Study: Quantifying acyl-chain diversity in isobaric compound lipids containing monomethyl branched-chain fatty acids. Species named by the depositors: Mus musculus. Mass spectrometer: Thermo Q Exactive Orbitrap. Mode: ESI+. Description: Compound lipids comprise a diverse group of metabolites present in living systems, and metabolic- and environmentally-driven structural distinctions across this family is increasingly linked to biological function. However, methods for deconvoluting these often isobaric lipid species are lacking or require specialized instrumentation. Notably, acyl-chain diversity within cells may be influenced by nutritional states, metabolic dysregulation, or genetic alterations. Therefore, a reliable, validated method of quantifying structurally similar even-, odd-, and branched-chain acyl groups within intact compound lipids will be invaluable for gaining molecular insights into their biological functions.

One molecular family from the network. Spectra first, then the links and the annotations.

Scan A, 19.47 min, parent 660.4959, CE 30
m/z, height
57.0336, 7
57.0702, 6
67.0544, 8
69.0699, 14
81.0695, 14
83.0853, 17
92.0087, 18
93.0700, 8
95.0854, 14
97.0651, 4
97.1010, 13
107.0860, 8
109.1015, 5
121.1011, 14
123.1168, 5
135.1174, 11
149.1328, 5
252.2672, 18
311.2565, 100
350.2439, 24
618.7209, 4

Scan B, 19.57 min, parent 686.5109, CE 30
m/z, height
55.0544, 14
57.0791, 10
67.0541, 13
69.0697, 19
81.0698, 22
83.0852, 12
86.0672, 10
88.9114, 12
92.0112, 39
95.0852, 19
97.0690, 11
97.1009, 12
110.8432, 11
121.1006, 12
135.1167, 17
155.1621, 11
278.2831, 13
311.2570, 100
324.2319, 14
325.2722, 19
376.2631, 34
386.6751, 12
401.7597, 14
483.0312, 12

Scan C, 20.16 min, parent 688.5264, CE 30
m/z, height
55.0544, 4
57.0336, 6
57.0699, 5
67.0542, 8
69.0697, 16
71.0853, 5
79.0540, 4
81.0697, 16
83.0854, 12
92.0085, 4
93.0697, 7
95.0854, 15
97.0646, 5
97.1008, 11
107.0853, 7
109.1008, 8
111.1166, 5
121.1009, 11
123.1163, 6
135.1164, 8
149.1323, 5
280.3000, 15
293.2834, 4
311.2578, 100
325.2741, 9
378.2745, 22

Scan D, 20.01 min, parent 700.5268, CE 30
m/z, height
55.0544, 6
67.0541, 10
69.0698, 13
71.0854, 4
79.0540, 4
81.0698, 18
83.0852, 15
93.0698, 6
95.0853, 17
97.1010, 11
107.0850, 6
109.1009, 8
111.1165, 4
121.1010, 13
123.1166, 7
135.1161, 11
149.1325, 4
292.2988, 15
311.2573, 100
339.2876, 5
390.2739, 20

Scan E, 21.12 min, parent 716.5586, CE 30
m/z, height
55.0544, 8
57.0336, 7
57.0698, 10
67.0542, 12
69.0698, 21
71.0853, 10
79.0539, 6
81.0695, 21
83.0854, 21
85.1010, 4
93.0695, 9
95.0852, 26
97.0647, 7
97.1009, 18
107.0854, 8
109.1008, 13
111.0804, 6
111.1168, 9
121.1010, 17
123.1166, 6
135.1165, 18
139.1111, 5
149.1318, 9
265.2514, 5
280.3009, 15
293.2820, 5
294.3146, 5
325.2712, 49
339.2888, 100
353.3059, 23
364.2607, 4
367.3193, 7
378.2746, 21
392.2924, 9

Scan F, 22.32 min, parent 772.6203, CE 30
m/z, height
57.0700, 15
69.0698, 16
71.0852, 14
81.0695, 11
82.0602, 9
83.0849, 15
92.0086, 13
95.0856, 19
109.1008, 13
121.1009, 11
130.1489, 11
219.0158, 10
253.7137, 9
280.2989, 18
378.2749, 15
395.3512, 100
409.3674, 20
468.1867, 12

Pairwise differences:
D - C: 12.0004 (+C)
C - A: 28.0306 (+C2H4)
E - C: 28.0321 (+C2H4)
F - C: 84.0938 (+C6H12)
C - B: 2.0155 (+H2)

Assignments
C: Ion C38H75NO7P+, likely [M+H]+ of C38H74NO7P; structure open. Class: Glycerophospholipids.
D: [M+H]+ of PE O-34:3, C39H74NO7P.
A: Composition C36H71NO7P+; not identified further. Class: Glycerophospholipids.
E: Ion C40H79NO7P+, likely [M+H]+ of C40H78NO7P; structure open. Class: Glycerophospholipids.
F: Ion C44H87NO7P+, likely [M+H]+ of C44H86NO7P; structure open. Class: Glycerophospholipids.
B: Composition C38H73NO7P+; not identified further. Class: Glycerophospholipids.
